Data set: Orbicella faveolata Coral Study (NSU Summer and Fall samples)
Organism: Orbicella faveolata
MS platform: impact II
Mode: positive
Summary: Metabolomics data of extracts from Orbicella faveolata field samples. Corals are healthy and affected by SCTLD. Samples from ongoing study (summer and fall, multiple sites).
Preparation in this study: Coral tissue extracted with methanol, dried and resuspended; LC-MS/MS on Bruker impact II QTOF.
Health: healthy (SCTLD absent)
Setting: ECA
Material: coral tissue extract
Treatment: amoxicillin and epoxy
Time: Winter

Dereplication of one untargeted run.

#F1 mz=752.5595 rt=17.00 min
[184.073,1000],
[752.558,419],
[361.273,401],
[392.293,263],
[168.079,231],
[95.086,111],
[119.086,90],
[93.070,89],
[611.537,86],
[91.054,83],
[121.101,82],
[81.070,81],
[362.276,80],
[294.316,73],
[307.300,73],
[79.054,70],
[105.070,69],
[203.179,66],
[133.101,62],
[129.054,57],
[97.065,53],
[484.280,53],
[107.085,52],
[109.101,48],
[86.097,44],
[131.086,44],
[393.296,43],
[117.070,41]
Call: The ion is C43H79NO7P+. Class: Glycerophospholipids. Confidence 1.00.
Peak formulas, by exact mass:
  752.558 precursor
  392.293 C20H43NO4P+
  361.273 C23H37O3+
  307.300 C21H39O+
  294.316 C20H40N+
  203.179 C15H23+
  168.079 C5H15NO3P+
  133.101 C10H13+
  131.086 C10H11+
  129.054 C6H9O3+
  121.101 C9H13+
  119.086 C9H11+
  117.070 C9H9+
  109.101 C8H13+
  107.085 C8H11+
  105.070 C8H9+
  97.065 C6H9O+
  95.086 C7H11+
  93.070 C7H9+
  91.054 C7H7+
  86.097 C5H12N+
  81.070 C6H9+
  79.054 C6H7+

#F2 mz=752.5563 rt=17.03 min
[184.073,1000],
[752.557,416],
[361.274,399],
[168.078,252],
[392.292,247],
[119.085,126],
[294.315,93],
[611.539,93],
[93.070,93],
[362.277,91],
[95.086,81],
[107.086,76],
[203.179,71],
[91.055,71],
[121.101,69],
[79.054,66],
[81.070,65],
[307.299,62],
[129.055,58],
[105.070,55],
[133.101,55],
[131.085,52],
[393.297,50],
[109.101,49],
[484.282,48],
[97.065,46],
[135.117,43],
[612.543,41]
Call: The ion is C43H79NO7P+. Class: Glycerophospholipids. Confidence 1.00.
Peak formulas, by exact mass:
  752.557 precursor
  611.539 C41H71O3+ (loss of C2H8NO4P)
  484.282 C25H43NO6P+
  392.292 C20H43NO4P+
  361.274 C23H37O3+
  307.299 C21H39O+
  294.315 C20H40N+
  203.179 C15H23+
  168.078 C5H15NO3P+
  135.117 C10H15+
  133.101 C10H13+
  131.085 C10H11+
  129.055 C6H9O3+
  121.101 C9H13+
  119.085 C9H11+
  109.101 C8H13+
  107.086 C8H11+
  105.070 C8H9+
  97.065 C6H9O+
  95.086 C7H11+
  93.070 C7H9+
  91.055 C7H7+
  81.070 C6H9+
  79.054 C6H7+

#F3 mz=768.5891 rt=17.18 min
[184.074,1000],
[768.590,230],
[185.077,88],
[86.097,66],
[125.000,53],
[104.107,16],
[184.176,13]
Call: Level 3: PC O-36:4 | C44H82NO7P | [M+H]+. Only the total of carbons and double bonds is known.
Peak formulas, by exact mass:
  768.590 precursor
  125.000 C2H6O4P+
  86.097 C5H12N+

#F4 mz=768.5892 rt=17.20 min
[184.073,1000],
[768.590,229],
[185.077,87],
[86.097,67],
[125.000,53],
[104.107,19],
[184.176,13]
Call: ether phosphatidylcholine; PC O-36:4; C44H82NO7P; [M+H]+.
Peak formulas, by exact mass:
  768.590 precursor
  125.000 C2H6O4P+
  86.097 C5H12N+

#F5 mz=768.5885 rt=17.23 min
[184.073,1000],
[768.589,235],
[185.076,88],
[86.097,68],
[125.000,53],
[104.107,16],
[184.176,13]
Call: Lipid: PC O-36:4 (C44H82NO7P, [M+H]+).
Peak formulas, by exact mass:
  768.589 precursor
  125.000 C2H6O4P+
  86.097 C5H12N+

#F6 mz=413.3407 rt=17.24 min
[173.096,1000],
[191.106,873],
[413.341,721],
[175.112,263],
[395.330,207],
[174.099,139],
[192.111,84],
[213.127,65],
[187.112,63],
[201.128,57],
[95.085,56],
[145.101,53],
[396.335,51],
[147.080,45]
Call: Likely formula C28H44O2 ([M+H]+, ion C28H45O2+). Class: Steroids and steroid derivatives. Confidence 0.99.
Peak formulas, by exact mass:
  413.341 precursor
  395.330 C28H43O+ (loss of H2O)
  213.127 C15H17O+
  201.128 C14H17O+
  191.106 C12H15O2+
  187.112 C13H15O+
  175.112 C12H15O+
  173.096 C12H13O+
  147.080 C10H11O+
  145.101 C11H13+
  95.085 C7H11+
Chance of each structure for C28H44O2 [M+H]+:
  CC(C)C(C)CCC(C)C1CCC2C3=C(CCC21C)C1(C)CCC(O)CC1=CC3=O (in silico) 20%
  none of these 80%

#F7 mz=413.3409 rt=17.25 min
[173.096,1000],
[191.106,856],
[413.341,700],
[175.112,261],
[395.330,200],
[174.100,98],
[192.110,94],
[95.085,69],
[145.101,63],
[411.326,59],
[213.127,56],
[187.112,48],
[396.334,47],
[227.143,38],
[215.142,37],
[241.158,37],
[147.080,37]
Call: Likely formula C28H44O2 ([M+H]+, ion C28H45O2+). Class: Steroids and steroid derivatives. Confidence 0.99.
Peak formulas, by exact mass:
  413.341 precursor
  395.330 C28H43O+ (loss of H2O)
  213.127 C15H17O+
  191.106 C12H15O2+
  187.112 C13H15O+
  175.112 C12H15O+
  173.096 C12H13O+
  145.101 C11H13+
  95.085 C7H11+
Chance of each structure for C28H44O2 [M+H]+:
  CC(C)C(C)CCC(C)C1CCC2C3=C(CCC21C)C1(C)CCC(O)CC1=CC3=O (in silico) 20%
  none of these 80%

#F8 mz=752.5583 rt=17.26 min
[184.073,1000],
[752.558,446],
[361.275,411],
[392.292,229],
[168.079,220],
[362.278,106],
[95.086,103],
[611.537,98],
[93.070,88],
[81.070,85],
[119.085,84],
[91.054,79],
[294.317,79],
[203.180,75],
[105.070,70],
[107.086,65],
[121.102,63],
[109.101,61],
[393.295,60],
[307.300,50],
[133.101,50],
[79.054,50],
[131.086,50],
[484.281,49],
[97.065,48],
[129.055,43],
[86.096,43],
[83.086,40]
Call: The ion is C43H79NO7P+. Class: Glycerophospholipids. Confidence 1.00.
Peak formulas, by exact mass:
  752.558 precursor
  484.281 C25H43NO6P+
  392.292 C20H43NO4P+
  361.275 C23H37O3+
  307.300 C21H39O+
  294.317 C20H40N+
  203.180 C15H23+
  168.079 C5H15NO3P+
  133.101 C10H13+
  131.086 C10H11+
  129.055 C6H9O3+
  121.102 C9H13+
  119.085 C9H11+
  109.101 C8H13+
  107.086 C8H11+
  105.070 C8H9+
  97.065 C6H9O+
  95.086 C7H11+
  93.070 C7H9+
  91.054 C7H7+
  86.096 C5H12N+
  81.070 C6H9+
  79.054 C6H7+

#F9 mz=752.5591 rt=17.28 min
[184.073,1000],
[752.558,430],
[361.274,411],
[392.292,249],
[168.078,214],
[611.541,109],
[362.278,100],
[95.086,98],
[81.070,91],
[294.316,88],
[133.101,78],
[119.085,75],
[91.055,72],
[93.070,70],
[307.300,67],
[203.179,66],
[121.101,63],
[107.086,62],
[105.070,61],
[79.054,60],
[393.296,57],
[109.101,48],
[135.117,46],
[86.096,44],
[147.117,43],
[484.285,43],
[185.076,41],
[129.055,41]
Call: The ion is C43H79NO7P+. Class: Glycerophospholipids. Confidence 1.00.
Peak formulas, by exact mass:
  752.558 precursor
  611.541 C41H71O3+ (loss of C2H8NO4P)
  392.292 C20H43NO4P+
  361.274 C23H37O3+
  307.300 C21H39O+
  294.316 C20H40N+
  203.179 C15H23+
  168.078 C5H15NO3P+
  147.117 C11H15+
  135.117 C10H15+
  133.101 C10H13+
  129.055 C6H9O3+
  121.101 C9H13+
  119.085 C9H11+
  109.101 C8H13+
  107.086 C8H11+
  105.070 C8H9+
  95.086 C7H11+
  93.070 C7H9+
  91.055 C7H7+
  86.096 C5H12N+
  81.070 C6H9+
  79.054 C6H7+

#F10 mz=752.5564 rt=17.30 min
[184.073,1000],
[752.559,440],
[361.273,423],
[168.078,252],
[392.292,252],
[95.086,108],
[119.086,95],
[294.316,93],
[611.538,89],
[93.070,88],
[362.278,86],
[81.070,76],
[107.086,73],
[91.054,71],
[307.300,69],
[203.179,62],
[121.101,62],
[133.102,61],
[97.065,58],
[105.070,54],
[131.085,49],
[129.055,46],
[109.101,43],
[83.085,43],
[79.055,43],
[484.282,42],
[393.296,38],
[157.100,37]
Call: The ion is C43H79NO7P+. Class: Glycerophospholipids. Confidence 1.00.
Peak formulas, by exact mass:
  752.559 precursor
  611.538 C41H71O3+ (loss of C2H8NO4P)
  484.282 C25H43NO6P+
  392.292 C20H43NO4P+
  361.273 C23H37O3+
  307.300 C21H39O+
  294.316 C20H40N+
  203.179 C15H23+
  168.078 C5H15NO3P+
  133.102 C10H13+
  131.085 C10H11+
  129.055 C6H9O3+
  121.101 C9H13+
  119.086 C9H11+
  109.101 C8H13+
  107.086 C8H11+
  105.070 C8H9+
  97.065 C6H9O+
  95.086 C7H11+
  93.070 C7H9+
  91.054 C7H7+
  83.085 C6H11+
  81.070 C6H9+
  79.055 C6H7+

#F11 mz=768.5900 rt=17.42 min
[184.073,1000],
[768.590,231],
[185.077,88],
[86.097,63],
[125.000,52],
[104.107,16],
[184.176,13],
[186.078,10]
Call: Lipid: PC O-36:4 (C44H82NO7P, [M+H]+).
Peak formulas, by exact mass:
  768.590 precursor
  125.000 C2H6O4P+
  86.097 C5H12N+

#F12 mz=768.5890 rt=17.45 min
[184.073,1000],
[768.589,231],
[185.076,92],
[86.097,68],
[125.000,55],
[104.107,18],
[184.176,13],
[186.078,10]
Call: Level 3: PC O-36:4 | C44H82NO7P | [M+H]+.
Peak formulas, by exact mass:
  768.589 precursor
  125.000 C2H6O4P+
  86.097 C5H12N+

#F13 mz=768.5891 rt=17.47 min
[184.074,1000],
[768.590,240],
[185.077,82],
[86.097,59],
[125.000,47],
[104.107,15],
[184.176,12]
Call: ether phosphatidylcholine; PC O-36:4; C44H82NO7P; [M+H]+.
Peak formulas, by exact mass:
  768.590 precursor
  125.000 C2H6O4P+
  86.097 C5H12N+

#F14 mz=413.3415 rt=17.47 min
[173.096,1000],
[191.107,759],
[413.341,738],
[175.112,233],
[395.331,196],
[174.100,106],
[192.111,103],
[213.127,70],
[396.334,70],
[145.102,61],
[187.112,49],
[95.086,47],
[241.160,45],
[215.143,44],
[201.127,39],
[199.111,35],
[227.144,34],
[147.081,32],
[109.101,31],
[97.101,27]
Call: Likely formula C28H44O2 ([M+H]+, ion C28H45O2+). Class: Steroids and steroid derivatives. Confidence 0.99.
Peak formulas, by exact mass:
  413.341 precursor
  395.331 C28H43O+ (loss of H2O)
  241.160 C17H21O+ (loss of C11H24O)
  215.143 C15H19O+ (loss of C13H26O)
  213.127 C15H17O+
  191.107 C12H15O2+
  187.112 C13H15O+
  175.112 C12H15O+
  173.096 C12H13O+
  145.102 C11H13+
  95.086 C7H11+
Chance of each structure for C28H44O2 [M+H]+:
  CC(C)C(C)CCC(C)C1CCC2C3=C(CCC21C)C1(C)CCC(O)CC1=CC3=O (in silico) 20%
  none of these 80%

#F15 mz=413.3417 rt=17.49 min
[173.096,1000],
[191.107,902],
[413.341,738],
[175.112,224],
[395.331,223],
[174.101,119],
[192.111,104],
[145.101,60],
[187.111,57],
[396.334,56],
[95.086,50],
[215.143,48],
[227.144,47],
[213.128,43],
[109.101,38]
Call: Likely formula C28H44O2 ([M+H]+, ion C28H45O2+). Class: Steroids and steroid derivatives. Confidence 0.99.
Peak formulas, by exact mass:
  413.341 precursor
  395.331 C28H43O+ (loss of H2O)
  215.143 C15H19O+ (loss of C13H26O)
  213.128 C15H17O+
  191.107 C12H15O2+
  187.111 C13H15O+
  175.112 C12H15O+
  173.096 C12H13O+
  145.101 C11H13+
  95.086 C7H11+
Chance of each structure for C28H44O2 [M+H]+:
  CC(C)C(C)CCC(C)C1CCC2C3=C(CCC21C)C1(C)CCC(O)CC1=CC3=O (in silico) 20%
  none of these 80%

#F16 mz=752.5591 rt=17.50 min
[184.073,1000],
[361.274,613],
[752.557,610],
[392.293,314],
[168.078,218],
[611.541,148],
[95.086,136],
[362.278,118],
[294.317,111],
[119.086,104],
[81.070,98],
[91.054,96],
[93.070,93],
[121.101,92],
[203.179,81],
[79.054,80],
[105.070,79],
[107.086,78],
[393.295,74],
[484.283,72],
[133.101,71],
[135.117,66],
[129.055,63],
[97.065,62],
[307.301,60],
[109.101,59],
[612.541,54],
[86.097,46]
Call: The ion is C43H79NO7P+. Class: Glycerophospholipids. Confidence 1.00.
Peak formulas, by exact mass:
  752.557 precursor
  611.541 C41H71O3+ (loss of C2H8NO4P)
  484.283 C25H43NO6P+
  392.293 C20H43NO4P+
  361.274 C23H37O3+
  307.301 C21H39O+
  203.179 C15H23+
  168.078 C5H15NO3P+
  135.117 C10H15+
  133.101 C10H13+
  129.055 C6H9O3+
  121.101 C9H13+
  119.086 C9H11+
  109.101 C8H13+
  107.086 C8H11+
  105.070 C8H9+
  97.065 C6H9O+
  95.086 C7H11+
  93.070 C7H9+
  91.054 C7H7+
  86.097 C5H12N+
  81.070 C6H9+
  79.054 C6H7+

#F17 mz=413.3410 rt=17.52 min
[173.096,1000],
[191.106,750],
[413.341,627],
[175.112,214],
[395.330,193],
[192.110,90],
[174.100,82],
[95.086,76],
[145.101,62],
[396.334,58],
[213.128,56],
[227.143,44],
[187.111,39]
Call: Likely formula C28H44O2 ([M+H]+, ion C28H45O2+). Class: Steroids and steroid derivatives. Confidence 0.99.
Peak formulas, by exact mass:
  413.341 precursor
  395.330 C28H43O+ (loss of H2O)
  227.143 C16H19O+ (loss of C12H26O)
  213.128 C15H17O+
  191.106 C12H15O2+
  175.112 C12H15O+
  173.096 C12H13O+
  145.101 C11H13+
  95.086 C7H11+
Chance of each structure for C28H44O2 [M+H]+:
  CC(C)C(C)CCC(C)C1CCC2C3=C(CCC21C)C1(C)CCC(O)CC1=CC3=O (in silico) 20%
  none of these 80%

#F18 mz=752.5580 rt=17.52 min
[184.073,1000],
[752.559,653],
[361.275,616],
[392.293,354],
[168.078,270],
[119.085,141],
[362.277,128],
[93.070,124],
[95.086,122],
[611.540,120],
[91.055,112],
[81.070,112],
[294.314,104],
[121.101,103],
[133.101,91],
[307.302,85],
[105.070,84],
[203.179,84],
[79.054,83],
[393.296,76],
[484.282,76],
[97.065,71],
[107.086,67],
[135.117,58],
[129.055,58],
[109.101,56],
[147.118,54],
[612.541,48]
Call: The ion is C43H79NO7P+. Class: Glycerophospholipids. Confidence 1.00.
Peak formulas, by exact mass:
  752.559 precursor
  611.540 C41H71O3+ (loss of C2H8NO4P)
  484.282 C25H43NO6P+
  392.293 C20H43NO4P+
  361.275 C23H37O3+
  203.179 C15H23+
  168.078 C5H15NO3P+
  147.118 C11H15+
  135.117 C10H15+
  133.101 C10H13+
  129.055 C6H9O3+
  121.101 C9H13+
  119.085 C9H11+
  109.101 C8H13+
  107.086 C8H11+
  105.070 C8H9+
  97.065 C6H9O+
  95.086 C7H11+
  93.070 C7H9+
  91.055 C7H7+
  81.070 C6H9+
  79.054 C6H7+

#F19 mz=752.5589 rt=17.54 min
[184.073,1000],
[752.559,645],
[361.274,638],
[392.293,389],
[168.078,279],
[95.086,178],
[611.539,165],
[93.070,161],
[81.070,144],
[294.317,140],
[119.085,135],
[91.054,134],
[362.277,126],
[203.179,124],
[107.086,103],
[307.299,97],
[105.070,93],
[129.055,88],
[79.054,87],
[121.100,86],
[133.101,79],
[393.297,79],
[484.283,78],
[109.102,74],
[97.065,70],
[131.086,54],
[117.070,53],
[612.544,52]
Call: The ion is C43H79NO7P+. Class: Glycerophospholipids. Confidence 1.00.
Peak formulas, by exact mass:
  752.559 precursor
  611.539 C41H71O3+ (loss of C2H8NO4P)
  484.283 C25H43NO6P+
  392.293 C20H43NO4P+
  361.274 C23H37O3+
  307.299 C21H39O+
  294.317 C20H40N+
  203.179 C15H23+
  168.078 C5H15NO3P+
  133.101 C10H13+
  131.086 C10H11+
  129.055 C6H9O3+
  121.100 C9H13+
  119.085 C9H11+
  117.070 C9H9+
  109.102 C8H13+
  107.086 C8H11+
  105.070 C8H9+
  97.065 C6H9O+
  95.086 C7H11+
  93.070 C7H9+
  91.054 C7H7+
  81.070 C6H9+
  79.054 C6H7+

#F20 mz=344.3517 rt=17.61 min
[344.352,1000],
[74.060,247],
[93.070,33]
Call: The ion is C21H46NO2+. Confidence 0.99.
Peak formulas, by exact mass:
  344.352 precursor
  93.070 C7H9+
  74.060 C3H8NO+
